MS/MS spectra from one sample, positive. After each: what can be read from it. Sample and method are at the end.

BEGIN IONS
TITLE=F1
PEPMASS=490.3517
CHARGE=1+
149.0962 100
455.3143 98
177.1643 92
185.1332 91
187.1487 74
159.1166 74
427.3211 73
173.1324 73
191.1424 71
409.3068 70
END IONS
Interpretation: Main product ions: 455.3143 C29H43O4+, 185.1332 C14H17+, 177.1643 C13H21+, 149.0962 C10H13O+. Composition C29H48NO5+; not identified further. Estimated probability 0.97. Eluted at 2.8 min.

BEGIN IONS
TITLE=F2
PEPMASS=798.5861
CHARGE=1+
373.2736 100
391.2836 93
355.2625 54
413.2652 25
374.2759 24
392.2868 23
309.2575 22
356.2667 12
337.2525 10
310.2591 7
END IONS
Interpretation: Composition C48H80NO8+; not identified further. Another ion of the same compound would help confirm this. Estimated probability 0.98. Eluted at 3.0 min.

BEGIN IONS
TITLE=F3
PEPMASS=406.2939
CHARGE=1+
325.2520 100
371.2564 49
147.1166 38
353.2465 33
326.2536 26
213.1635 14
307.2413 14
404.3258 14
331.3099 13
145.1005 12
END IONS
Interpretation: Assigned ions: 371.2564 C24H35O3+, 325.2520 C23H33O+. C24H40NO4+; most likely C24H36O4 as [M+NH4]+. No structure assigned. Estimated probability 0.95. Eluted at 3.0 min.
Chance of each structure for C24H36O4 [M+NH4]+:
- 3,12-Diketocholanic acid, CC(CCC(=O)O)C1CCC2C3CCC4CC(=O)CCC4(C)C3CC(=O)C12C, p=45%
- 3,7-Diketocholanic acid, CC(CCC(=O)O)C1CCC2C3C(=O)CC4CC(=O)CCC4(C)C3CCC12C, p=7%
- none of these, p=48%

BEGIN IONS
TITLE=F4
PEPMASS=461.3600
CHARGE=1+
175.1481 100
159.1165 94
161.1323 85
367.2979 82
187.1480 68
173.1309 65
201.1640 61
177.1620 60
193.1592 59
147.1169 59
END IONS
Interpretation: Peaks explained: 175.1481 C13H19+, 161.1323 C12H17+, 159.1165 C12H15+. C29H49O4+; most likely C29H48O4 as [M+H]+. No structure assigned. Estimated probability 0.76. Eluted at 3.2 min.

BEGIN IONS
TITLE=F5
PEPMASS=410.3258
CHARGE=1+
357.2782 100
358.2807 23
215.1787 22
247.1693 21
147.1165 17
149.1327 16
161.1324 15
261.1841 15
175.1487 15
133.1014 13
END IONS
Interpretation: Main product ions: 357.2782 C24H37O2+, 215.1787 C16H23+, 175.1487 C13H19+, 161.1324 C12H17+, 149.1327 C11H17+, 147.1165 C11H15+. C24H40O4, [M+NH4]+: Deoxycholic acid or an isomer (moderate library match). CC(CCC(=O)O)C1CCC2C3CCC4CC(O)CCC4(C)C3CC(O)C12C The spectrum does not separate it from ChenoDeoxyCholic acid (CC(CCC(=O)O)C1CCC2C3C(O)CC4CC(O)CCC4(C)C3CCC12C). Eluted at 3.2 min.

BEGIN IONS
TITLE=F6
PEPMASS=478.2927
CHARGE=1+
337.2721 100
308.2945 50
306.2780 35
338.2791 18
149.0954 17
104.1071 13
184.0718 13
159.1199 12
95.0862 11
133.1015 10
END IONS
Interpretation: Assigned ions: 337.2721 C21H37O3+, 308.2945 C20H38NO+. Composition C23H45NO7P+; not identified further. Estimated probability 0.97. Eluted at 3.3 min.

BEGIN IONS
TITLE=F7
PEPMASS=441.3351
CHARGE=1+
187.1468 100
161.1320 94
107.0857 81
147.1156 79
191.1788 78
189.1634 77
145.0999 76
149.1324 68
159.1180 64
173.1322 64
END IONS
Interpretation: Composition C29H45O3+; not identified further. Estimated probability 1.00. Eluted at 3.4 min.

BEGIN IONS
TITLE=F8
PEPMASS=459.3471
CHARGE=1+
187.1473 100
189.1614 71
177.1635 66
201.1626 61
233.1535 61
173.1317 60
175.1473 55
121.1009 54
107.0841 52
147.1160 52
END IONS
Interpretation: C29H47O4+; most likely C29H46O4 as [M+H]+. No structure assigned. Class: Prenol lipids. Estimated probability 0.96. Eluted at 3.4 min.

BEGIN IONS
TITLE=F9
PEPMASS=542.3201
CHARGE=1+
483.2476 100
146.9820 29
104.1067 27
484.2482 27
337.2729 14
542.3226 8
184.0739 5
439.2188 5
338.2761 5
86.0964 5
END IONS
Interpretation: Fragment formulas: 483.2476 C23H41NaO7P+, 439.2188 C21H37NaO6P+, 146.9820 C2H5NaO4P+, 104.1067 C5H14NO+, 86.0964 C5H12N+. Composition C26H50NNaO7P+; not identified further. Class: Glycerophospholipids. Estimated probability 0.99. Eluted at 3.4 min.

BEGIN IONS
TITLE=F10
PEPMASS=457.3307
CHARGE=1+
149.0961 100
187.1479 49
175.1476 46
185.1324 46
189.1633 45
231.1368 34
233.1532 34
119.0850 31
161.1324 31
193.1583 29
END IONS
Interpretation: C29H45O4+; most likely C29H44O4 as [M+H]+. No structure assigned. Estimated probability 0.86. Eluted at 3.5 min.
Chance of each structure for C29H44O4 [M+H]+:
- 30-Norhederagenin, C=C1CCC2(C(=O)O)CCC3(C)C(=CCC4C5(C)CCC(O)C(C)(CO)C5CCC43C)C2C1, p=11%
- CC(C)=CCCC1=C2C(CC3(C)C2CC(O)C2C4(C)CCC(O)C(C)C4CCC23C)OC1=O, p=4%
- none of these, p=85%

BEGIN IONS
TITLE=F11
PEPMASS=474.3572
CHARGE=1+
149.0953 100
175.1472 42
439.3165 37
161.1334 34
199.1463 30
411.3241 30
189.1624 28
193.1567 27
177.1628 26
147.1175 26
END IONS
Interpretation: C29H48NO4+; most likely C29H44O4 as [M+NH4]+. No structure assigned. Estimated probability 0.97. Eluted at 3.5 min.
Chance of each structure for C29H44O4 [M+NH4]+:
- CC(C)=CCCC1=C2C(CC3(C)C2CC(O)C2C4(C)CCC(O)C(C)C4CCC23C)OC1=O, p=6%
- 30-Norhederagenin, C=C1CCC2(C(=O)O)CCC3(C)C(=CCC4C5(C)CCC(O)C(C)(CO)C5CCC43C)C2C1, p=3%
- CC1CCCC2(C(=O)O)CCC3(C)C(=CCC4C5(C)CC(=O)C(O)C(C)(C)C5CCC43C)C12, p=3%
- none of these, p=88%

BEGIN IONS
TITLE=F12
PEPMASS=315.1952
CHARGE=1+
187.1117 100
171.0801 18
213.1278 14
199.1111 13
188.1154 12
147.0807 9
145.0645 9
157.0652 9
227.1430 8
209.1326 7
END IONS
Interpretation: Fragment formulas: 187.1117 C13H15O+, 171.0801 C12H11O+. [M+H]+ of 1,4a-dimethyl-9-oxo-7-propan-2-yl-3,4,10,10a-tetrahydro-2H-phenanthrene-1-carboxylic acid (C20H26O3); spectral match. CC(C)c1ccc2c(c1)C(=O)CC1C(C)(C(=O)O)CCCC21C. Eluted at 3.6 min.

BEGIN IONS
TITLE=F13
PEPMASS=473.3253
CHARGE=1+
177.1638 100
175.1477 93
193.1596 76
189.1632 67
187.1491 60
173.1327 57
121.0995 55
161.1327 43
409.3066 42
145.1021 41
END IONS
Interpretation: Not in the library, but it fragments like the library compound (C=C(C)C1CCC2(C(=O)O)CCC3(C)C(CCC4C5(C)CCC(=O)C(C)(C)C5C(O)CC43C)C12) offset by +1.9793 = +O -CH2. Formula C29H44O5, [M+H]+. The scaffold is a hypothesis. Eluted at 3.6 min.

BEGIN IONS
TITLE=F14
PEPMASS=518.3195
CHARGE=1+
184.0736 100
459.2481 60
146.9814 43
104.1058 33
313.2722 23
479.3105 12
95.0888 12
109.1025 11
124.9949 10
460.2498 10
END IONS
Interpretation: Composition C24H50NNaO7P+; not identified further. Estimated probability 1.00. Eluted at 3.6 min.

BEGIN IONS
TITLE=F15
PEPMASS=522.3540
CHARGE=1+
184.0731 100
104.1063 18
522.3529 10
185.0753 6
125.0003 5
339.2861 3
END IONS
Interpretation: Lipid: LPC 18:1 (C26H52NO7P, [M+H]+). Double-bond position and branching are not determined. Eluted at 3.8 min.

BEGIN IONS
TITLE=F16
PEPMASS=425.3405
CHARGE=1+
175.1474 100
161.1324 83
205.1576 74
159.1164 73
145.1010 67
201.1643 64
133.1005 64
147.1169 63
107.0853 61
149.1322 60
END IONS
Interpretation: Fragments: 205.1576 C14H21O+, 175.1474 C13H19+, 161.1324 C12H17+, 159.1164 C12H15+. Composition C29H45O2+; not identified further. Estimated probability 1.00. Eluted at 3.8 min.

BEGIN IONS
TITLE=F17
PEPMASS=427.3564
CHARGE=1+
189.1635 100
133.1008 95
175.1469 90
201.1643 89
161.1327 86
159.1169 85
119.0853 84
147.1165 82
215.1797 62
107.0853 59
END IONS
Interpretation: Main product ions: 189.1635 C14H21+, 133.1008 C10H13+. Composition C29H47O2+; not identified further. Estimated probability 1.00. Eluted at 3.8 min.

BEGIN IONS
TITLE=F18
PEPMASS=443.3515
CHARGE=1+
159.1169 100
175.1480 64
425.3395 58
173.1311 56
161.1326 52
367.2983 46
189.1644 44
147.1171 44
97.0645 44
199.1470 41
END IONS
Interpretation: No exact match. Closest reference: a known compound, C=C(C)C1CCC2(C(=O)O)CCC3(C)C(CCC4C5(C)CCC(=O)C(C)(C)C5C(O)CC43C)C12 ([M+H]+ 471.3469), shifted by -27.9949 (-CO). Ion C29H47O3+, neutral C29H46O3. The scaffold is a hypothesis. Eluted at 3.8 min.

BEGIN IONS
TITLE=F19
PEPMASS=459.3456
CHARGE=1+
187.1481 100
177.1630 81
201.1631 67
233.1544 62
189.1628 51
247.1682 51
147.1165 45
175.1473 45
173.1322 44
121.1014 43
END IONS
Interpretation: Fragments: 233.1544 C15H21O2+, 201.1631 C15H21+, 187.1481 C14H19+, 177.1630 C13H21+. C29H47O4+; most likely C29H46O4 as [M+H]+. No structure assigned. Class: Prenol lipids. Estimated probability 0.97. Eluted at 3.9 min.

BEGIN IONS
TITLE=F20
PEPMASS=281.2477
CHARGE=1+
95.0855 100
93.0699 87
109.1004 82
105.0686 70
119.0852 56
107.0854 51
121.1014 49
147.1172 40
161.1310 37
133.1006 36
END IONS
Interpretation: Composition C18H33O2+; not identified further. Estimated probability 1.00. Eluted at 3.9 min.

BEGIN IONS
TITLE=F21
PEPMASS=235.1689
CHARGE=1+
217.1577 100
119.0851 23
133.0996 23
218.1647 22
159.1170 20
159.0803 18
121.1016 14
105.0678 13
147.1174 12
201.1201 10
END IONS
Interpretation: Composition C15H23O2+; not identified further. Estimated probability 1.00. Eluted at 4.1 min.

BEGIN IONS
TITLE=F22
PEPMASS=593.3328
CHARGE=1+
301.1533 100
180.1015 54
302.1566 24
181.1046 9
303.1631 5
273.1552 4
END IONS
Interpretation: Composition C33H45N4O6+; not identified further. Estimated probability 1.00. Eluted at 4.1 min.

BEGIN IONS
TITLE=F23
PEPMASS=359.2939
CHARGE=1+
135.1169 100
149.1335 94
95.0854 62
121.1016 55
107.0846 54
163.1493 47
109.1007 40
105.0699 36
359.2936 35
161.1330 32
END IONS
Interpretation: Composition C24H39O2+; not identified further. Class: Steroids and steroid derivatives. Estimated probability 1.00. Eluted at 4.2 min.

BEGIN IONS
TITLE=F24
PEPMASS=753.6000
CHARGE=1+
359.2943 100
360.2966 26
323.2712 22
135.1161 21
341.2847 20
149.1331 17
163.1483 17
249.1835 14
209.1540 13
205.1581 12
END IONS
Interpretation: Composition C48H81O6+; not identified further. Estimated probability 1.00. Eluted at 4.2 min.

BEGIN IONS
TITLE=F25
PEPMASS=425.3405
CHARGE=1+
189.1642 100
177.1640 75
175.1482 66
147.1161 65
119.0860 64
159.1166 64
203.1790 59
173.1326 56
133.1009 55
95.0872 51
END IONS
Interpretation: Composition C29H45O2+; not identified further. Estimated probability 0.93. Eluted at 4.4 min.

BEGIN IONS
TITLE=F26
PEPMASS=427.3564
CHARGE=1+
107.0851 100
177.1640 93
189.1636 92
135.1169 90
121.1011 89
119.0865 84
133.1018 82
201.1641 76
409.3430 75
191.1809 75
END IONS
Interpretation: Peaks explained: 189.1636 C14H21+, 177.1640 C13H21+, 135.1169 C10H15+, 107.0851 C8H11+. Composition C29H47O2+; not identified further. Estimated probability 1.00. Eluted at 4.5 min.

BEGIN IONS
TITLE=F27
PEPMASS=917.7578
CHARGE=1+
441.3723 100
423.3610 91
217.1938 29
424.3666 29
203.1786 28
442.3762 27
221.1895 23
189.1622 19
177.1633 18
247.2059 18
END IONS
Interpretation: Composition C60H101O6+; not identified further. Estimated probability 0.97. Eluted at 4.6 min.

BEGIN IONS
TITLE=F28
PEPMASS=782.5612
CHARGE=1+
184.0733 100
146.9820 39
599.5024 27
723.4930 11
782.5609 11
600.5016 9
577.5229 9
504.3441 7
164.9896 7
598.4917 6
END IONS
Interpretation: Composition C42H82NNaO8P+; not identified further. Estimated probability 0.97. Eluted at 4.7 min.

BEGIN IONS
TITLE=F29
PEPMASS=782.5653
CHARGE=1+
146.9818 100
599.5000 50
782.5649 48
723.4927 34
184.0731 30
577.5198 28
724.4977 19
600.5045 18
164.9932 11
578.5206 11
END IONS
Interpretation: C42H82NNaO8P+; most likely C42H82NO8P as [M+Na]+. No structure assigned. Estimated probability 0.96. Eluted at 5.2 min.

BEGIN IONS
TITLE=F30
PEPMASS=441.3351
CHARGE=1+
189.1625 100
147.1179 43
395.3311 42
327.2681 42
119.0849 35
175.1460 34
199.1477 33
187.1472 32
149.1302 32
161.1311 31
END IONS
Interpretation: Composition C29H45O3+; not identified further. Estimated probability 0.97. Eluted at 5.6 min.
Chance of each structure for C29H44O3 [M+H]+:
- CC1(C)CCC2=C(C1)C1CCC3C4(C)CCC(O)C(C)(C=O)C4CCC3(C)C1(C)CC2=O, p=6%
- Camelledionol, CC1(C)CCC2(O)C(=O)CC3(C)C(=CCC4C5(C)CCC(=O)C(C)(C)C5CCC43C)C2C1, p=6%
- 1-Norbetulonic acid, C=C(C)C1CCC2(C(=O)O)CCC3(C)C(CCC4C5(C)CC(=O)C(C)(C)C5CCC43C)C12, p=4%
- CC1CC2C3=CC(=O)C4C5(C)CCC(O)C(C)(C)C5CCC4(C)C3(C)CCC2(C)CC1=O, p=4%
- none of these, p=80%

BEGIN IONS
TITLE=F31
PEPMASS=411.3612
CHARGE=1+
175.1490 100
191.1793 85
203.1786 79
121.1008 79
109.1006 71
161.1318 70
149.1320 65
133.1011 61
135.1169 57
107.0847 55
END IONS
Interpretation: C29H47O+; most likely C29H46O as [M+H]+. No structure assigned. Estimated probability 0.83. Eluted at 5.7 min.
Chance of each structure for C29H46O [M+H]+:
- CC1(C)CCC2CCC3(C)C(=CCC4C5(C)CCC(=O)C(C)(C)C5CCC43C)C2C1, p=29%
- CC1CCC2(C)CCC3(C)C(=CCC4C5(C)CCC(=O)C(C)C5CCC43C)C2C1C, p=3%
- none of these, p=68%

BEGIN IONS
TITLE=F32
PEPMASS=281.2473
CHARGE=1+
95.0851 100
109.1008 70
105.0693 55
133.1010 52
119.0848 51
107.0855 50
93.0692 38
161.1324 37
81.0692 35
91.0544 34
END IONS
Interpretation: Fragment formulas: 133.1010 C10H13+, 109.1008 C8H13+, 105.0693 C8H9+, 95.0851 C7H11+. Composition C18H33O2+; not identified further. Estimated probability 1.00. Eluted at 5.7 min.

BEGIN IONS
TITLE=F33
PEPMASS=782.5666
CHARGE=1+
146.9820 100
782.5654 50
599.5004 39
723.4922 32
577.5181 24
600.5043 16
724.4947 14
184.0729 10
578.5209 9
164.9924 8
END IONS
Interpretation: C42H82NNaO8P+; most likely C42H82NO8P as [M+Na]+. No structure assigned. Estimated probability 0.96. Eluted at 5.7 min.

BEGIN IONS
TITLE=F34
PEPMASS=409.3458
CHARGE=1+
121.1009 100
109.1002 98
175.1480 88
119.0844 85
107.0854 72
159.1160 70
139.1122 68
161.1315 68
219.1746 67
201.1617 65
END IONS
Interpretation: Fragment formulas: 121.1009 C9H13+, 109.1002 C8H13+. Composition C29H45O+; not identified further. Estimated probability 0.99. Eluted at 5.9 min.

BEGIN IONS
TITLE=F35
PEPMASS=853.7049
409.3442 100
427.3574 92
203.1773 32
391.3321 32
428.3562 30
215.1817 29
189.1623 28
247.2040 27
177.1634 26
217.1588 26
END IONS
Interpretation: No annotation. Eluted at 6.1 min.

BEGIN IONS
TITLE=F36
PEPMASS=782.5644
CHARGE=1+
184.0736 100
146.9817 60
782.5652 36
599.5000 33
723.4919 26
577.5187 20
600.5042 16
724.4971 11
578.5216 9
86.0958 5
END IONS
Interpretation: Fragment formulas: 723.4919 C39H73NaO8P+, 146.9817 C2H5NaO4P+. Composition C42H82NNaO8P+; not identified further. Estimated probability 1.00. Eluted at 6.2 min.

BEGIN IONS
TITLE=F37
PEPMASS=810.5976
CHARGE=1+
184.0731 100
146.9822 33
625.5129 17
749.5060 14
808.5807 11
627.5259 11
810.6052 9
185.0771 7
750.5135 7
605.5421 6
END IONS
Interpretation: Assigned ions: 625.5129 C34H74O7P+, 184.0731 C5H15NO4P+. C46H85NO8P+; most likely C46H84NO8P as [M+H]+. No structure assigned. Estimated probability 0.94. Eluted at 6.6 min.

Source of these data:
Organism: Mus musculus
Acquired on: impact
Material: feces
Genotype: ApoE knockout
Data set: ApoE-Knockout Mice Hypoxia Antibiotics
Repository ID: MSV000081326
